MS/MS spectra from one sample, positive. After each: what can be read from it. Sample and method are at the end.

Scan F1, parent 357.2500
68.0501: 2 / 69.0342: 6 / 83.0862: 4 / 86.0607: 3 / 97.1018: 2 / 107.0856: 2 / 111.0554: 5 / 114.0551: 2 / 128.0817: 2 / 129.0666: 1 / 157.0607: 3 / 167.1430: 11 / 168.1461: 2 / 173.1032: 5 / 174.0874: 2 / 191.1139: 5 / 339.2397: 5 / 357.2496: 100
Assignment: Formula only (level 4): C17H32N4O4, [M+H]+. RT 407 s.
Fragment ions: m/z 357.2496 C17H33N4O4+ (precursor); m/z 339.2397 C17H31N4O3+ (loss of H2O); m/z 191.1139 C6H15N4O3+ (loss of C11H18O); m/z 174.0874 C6H12N3O3+ (loss of C11H21NO); m/z 173.1032 C6H13N4O2+ (loss of C11H20O2); m/z 167.1430 C11H19O+ (loss of C6H14N4O3); m/z 157.0607 C6H9N2O3+; m/z 129.0666 C5H9N2O2+; m/z 128.0817 C5H10N3O+; m/z 114.0551 C5H8NO2+; m/z 111.0554 C5H7N2O+; m/z 107.0856 C8H11+; m/z 97.1018 C7H13+; m/z 86.0607 C4H8NO+; m/z 83.0862 C6H11+; m/z 69.0342 C4H5O+; m/z 68.0501 C4H6N+

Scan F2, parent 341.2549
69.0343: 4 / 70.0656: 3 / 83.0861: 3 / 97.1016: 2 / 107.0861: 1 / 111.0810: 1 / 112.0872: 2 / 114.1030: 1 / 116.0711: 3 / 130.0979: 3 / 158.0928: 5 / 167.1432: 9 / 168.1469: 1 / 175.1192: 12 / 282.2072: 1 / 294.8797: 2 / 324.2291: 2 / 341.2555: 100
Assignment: [M+H]+ of FA 11:1 amide of arginine, C17H32N4O3. (p = 0.92). RT 415 s.
Fragment ions: m/z 341.2555 C17H33N4O3+ (precursor); m/z 324.2291 C17H30N3O3+ (loss of NH3); m/z 282.2072 C16H28NO3+ (loss of CH5N3); m/z 175.1192 C6H15N4O2+ (loss of C11H18O); m/z 167.1432 C11H19O+ (loss of C6H14N4O2); m/z 158.0928 C6H12N3O2+ (loss of C11H21NO); m/z 130.0979 C5H12N3O+; m/z 116.0711 C5H10NO2+; m/z 114.1030 C5H12N3+; m/z 112.0872 C5H10N3+; m/z 111.0810 C7H11O+; m/z 107.0861 C8H11+; m/z 97.1016 C7H13+; m/z 83.0861 C6H11+; m/z 70.0656 C4H8N+; m/z 69.0343 C4H5O+

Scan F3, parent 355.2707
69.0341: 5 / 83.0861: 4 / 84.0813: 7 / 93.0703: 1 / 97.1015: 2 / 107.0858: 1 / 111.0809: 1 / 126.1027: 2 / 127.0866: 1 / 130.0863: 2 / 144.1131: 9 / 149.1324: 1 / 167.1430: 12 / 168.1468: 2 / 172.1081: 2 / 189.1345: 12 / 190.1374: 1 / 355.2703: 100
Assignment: Ion C18H35N4O3+, likely [M+H]+ of C18H34N4O3; structure open. Likely class: Carboxylic acids and derivatives. (p = 0.89). RT 420 s.
Fragment ions: m/z 355.2703 C18H35N4O3+ (precursor); m/z 189.1345 C7H17N4O2+ (loss of C11H18O); m/z 172.1081 C7H14N3O2+ (loss of C11H21NO); m/z 167.1430 C11H19O+ (loss of C7H16N4O2); m/z 149.1324 C11H17+; m/z 144.1131 C6H14N3O+; m/z 130.0863 C6H12NO2+; m/z 127.0866 C6H11N2O+; m/z 126.1027 C6H12N3+; m/z 111.0809 C7H11O+; m/z 107.0858 C8H11+; m/z 97.1015 C7H13+; m/z 93.0703 C7H9+; m/z 84.0813 C5H10N+; m/z 83.0861 C6H11+; m/z 69.0341 C4H5O+

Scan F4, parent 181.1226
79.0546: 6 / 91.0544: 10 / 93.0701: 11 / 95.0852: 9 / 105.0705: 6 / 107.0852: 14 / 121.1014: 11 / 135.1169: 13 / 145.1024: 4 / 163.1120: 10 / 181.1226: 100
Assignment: Ion C11H17O2+, likely [M+H]+ of C11H16O2; structure open. (p = 0.97). RT 425 s.
Possible structures for C11H16O2 [M+H]+ (probability): Dihydroactinidiolide, CC1(C)CCCC2(C)OC(=O)C=C12: 0.14; something else: 0.86
Fragment ions: m/z 181.1226 C11H17O2+ (precursor); m/z 163.1120 C11H15O+ (loss of H2O); m/z 145.1024 C11H13+ (loss of 2 H2O); m/z 135.1169 C10H15+ (loss of CH2O2); m/z 121.1014 C9H13+ (loss of C2H4O2); m/z 107.0852 C8H11+ (loss of C3H6O2); m/z 105.0705 C8H9+ (loss of C3H8O2); m/z 95.0852 C7H11+ (loss of C4H6O2); m/z 93.0701 C7H9+ (loss of C4H8O2); m/z 91.0544 C7H7+ (loss of C4H10O2); m/z 79.0546 C6H7+ (loss of C5H10O2)

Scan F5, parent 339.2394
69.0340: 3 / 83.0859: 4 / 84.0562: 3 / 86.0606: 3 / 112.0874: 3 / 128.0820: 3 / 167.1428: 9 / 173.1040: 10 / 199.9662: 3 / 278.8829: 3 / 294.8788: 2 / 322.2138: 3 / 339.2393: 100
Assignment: The ion is best explained as C17H31N4O3+. RT 426 s.
Fragment ions: m/z 339.2393 C17H31N4O3+ (precursor); m/z 322.2138 C17H28N3O3+ (loss of NH3); m/z 173.1040 C6H13N4O2+ (loss of C11H18O); m/z 167.1428 C11H19O+ (loss of C6H12N4O2); m/z 128.0820 C5H10N3O+; m/z 112.0874 C5H10N3+; m/z 86.0606 C4H8NO+; m/z 84.0562 C3H6N3+; m/z 83.0859 C6H11+; m/z 69.0340 C4H5O+

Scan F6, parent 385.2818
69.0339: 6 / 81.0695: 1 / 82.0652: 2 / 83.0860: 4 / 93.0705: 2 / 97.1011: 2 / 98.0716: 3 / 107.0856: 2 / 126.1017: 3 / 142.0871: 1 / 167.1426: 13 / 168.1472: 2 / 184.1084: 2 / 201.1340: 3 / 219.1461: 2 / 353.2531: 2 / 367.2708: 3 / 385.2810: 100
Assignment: Best formula C19H36N4O4 as [M+H]+; not identified further. RT 429 s.
Fragment ions: m/z 385.2810 C19H37N4O4+ (precursor); m/z 367.2708 C19H35N4O3+ (loss of H2O); m/z 219.1461 C8H19N4O3+ (loss of C11H18O); m/z 201.1340 C8H17N4O2+ (loss of C11H20O2); m/z 184.1084 C8H14N3O2+; m/z 167.1426 C11H19O+; m/z 142.0871 C7H12NO2+; m/z 107.0856 C8H11+; m/z 98.0716 C4H8N3+; m/z 97.1011 C7H13+; m/z 93.0705 C7H9+; m/z 83.0860 C6H11+; m/z 82.0652 C5H8N+; m/z 81.0695 C6H9+; m/z 69.0339 C4H5O+

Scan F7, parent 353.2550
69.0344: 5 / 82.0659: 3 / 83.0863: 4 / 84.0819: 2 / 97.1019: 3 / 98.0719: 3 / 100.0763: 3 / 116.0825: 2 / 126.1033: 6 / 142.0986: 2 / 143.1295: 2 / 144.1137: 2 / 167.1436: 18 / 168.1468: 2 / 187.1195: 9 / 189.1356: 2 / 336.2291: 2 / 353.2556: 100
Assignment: Formula C18H32N4O3 ([M+H]+), rings plus double bonds: 5. No structure assigned. RT 432 s.
Fragment ions: m/z 353.2556 C18H33N4O3+ (precursor); m/z 336.2291 C18H30N3O3+ (loss of NH3); m/z 189.1356 C7H17N4O2+ (loss of C11H16O); m/z 187.1195 C7H15N4O2+ (loss of C11H18O); m/z 167.1436 C11H19O+ (loss of C7H14N4O2); m/z 144.1137 C6H14N3O+; m/z 143.1295 C6H15N4+; m/z 142.0986 C6H12N3O+; m/z 126.1033 C6H12N3+; m/z 116.0825 C4H10N3O+; m/z 100.0763 C5H10NO+; m/z 98.0719 C4H8N3+; m/z 97.1019 C7H13+; m/z 84.0819 C5H10N+; m/z 83.0863 C6H11+; m/z 82.0659 C5H8N+; m/z 69.0344 C4H5O+

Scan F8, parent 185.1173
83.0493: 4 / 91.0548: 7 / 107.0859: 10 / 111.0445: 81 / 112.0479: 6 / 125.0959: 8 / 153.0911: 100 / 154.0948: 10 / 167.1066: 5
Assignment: The ion is C10H17O3+. (p = 0.98). RT 434 s.
Fragment ions: m/z 167.1066 C10H15O2+ (loss of H2O); m/z 153.0911 C9H13O2+ (loss of CH4O); m/z 125.0959 C8H13O+ (loss of C2H4O2); m/z 111.0445 C6H7O2+ (loss of C4H10O); m/z 107.0859 C8H11+ (loss of C2H6O3); m/z 91.0548 C7H7+ (loss of C3H10O3); m/z 83.0493 C5H7O+ (loss of C5H10O2)

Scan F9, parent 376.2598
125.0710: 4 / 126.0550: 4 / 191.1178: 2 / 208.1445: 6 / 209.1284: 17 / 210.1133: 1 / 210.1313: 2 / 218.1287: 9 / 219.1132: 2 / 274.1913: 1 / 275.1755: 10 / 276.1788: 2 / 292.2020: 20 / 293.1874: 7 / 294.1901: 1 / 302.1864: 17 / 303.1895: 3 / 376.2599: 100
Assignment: The ion is C21H34N3O3+. Likely class: Benzene and substituted derivatives. (p = 0.94). RT 495 s.
Fragment ions: m/z 376.2599 C21H34N3O3+ (precursor); m/z 302.1864 C17H24N3O2+ (loss of C4H10O); m/z 293.1874 C16H25N2O3+ (loss of C5H9N); m/z 292.2020 C16H26N3O2+ (loss of C5H8O); m/z 275.1755 C16H23N2O2+ (loss of C5H11NO); m/z 274.1913 C16H24N3O+ (loss of C5H10O2); m/z 219.1132 C12H15N2O2+ (loss of C9H19NO); m/z 218.1287 C12H16N3O+ (loss of C9H18O2); m/z 210.1133 C11H16NO3+ (loss of C10H18N2); m/z 209.1284 C11H17N2O2+ (loss of C10H17NO); m/z 208.1445 C11H18N3O+ (loss of C10H16O2); m/z 191.1178 C11H15N2O+ (loss of C10H19NO2); m/z 126.0550 C6H8NO2+; m/z 125.0710 C6H9N2O+

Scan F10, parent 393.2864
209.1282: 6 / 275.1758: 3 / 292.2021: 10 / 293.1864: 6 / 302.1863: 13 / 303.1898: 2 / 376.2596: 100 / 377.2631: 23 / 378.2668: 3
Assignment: The ion is C21H37N4O3+. (p = 0.97). RT 496 s.
Fragment ions: m/z 376.2596 C21H34N3O3+ (loss of NH3); m/z 293.1864 C16H25N2O3+ (loss of C5H12N2); m/z 292.2021 C16H26N3O2+ (loss of C5H11NO); m/z 209.1282 C11H17N2O2+ (loss of C10H20N2O)

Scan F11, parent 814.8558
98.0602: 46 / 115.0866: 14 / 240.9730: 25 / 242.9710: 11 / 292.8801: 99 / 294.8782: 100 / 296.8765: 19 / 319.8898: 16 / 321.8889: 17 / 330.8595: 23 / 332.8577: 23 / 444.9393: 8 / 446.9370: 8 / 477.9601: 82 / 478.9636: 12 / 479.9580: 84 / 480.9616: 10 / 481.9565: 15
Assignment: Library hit: Aerothionin; C24H26Br4N4O8; [M+H]+; COC1=C(Br)C(O)C2(C=C1Br)CC(C(=O)NCCCCNC(=O)C1=NOC3(C=C(Br)C(OC)=C(Br)C3O)C1)=NO2. RT 502 s.

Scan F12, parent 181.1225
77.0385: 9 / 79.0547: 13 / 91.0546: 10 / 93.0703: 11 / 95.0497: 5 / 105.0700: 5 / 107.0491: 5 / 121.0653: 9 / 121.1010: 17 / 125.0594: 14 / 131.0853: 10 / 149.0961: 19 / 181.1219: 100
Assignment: The ion is C11H17O2+. (p = 1.00). RT 509 s.
Fragment ions: m/z 181.1219 C11H17O2+ (precursor); m/z 149.0961 C10H13O+ (loss of CH4O); m/z 131.0853 C10H11+ (loss of CH6O2); m/z 125.0594 C7H9O2+ (loss of C4H8); m/z 121.1010 C9H13+ (loss of C2H4O2); m/z 121.0653 C8H9O+ (loss of C3H8O); m/z 107.0491 C7H7O+ (loss of C4H10O); m/z 105.0700 C8H9+ (loss of C3H8O2); m/z 95.0497 C6H7O+ (loss of C5H10O); m/z 93.0703 C7H9+ (loss of C4H8O2); m/z 91.0546 C7H7+ (loss of C4H10O2); m/z 79.0547 C6H7+ (loss of C5H10O2); m/z 77.0385 C6H5+ (loss of C5H12O2)

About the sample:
Organism: Aplysina (sponge)
Preparation in this study: Freeze-dried sponge tissue extracted in dichloromethane-methanol 1:1, resuspended in methanol; C18 reversed-phase UPLC, Bruker ImpactII Qq-TOF, positive ESI, data-dependent MS/MS.
Study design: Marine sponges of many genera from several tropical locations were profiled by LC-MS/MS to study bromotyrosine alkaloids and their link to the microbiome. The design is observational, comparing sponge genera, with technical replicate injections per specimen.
Sample: extract: dichloromethane-methanol (1:1); material: frozen sponge tissue; method: C18 reversed phase, positive ESI, Bruker ImpactII Qq-TOF
Title: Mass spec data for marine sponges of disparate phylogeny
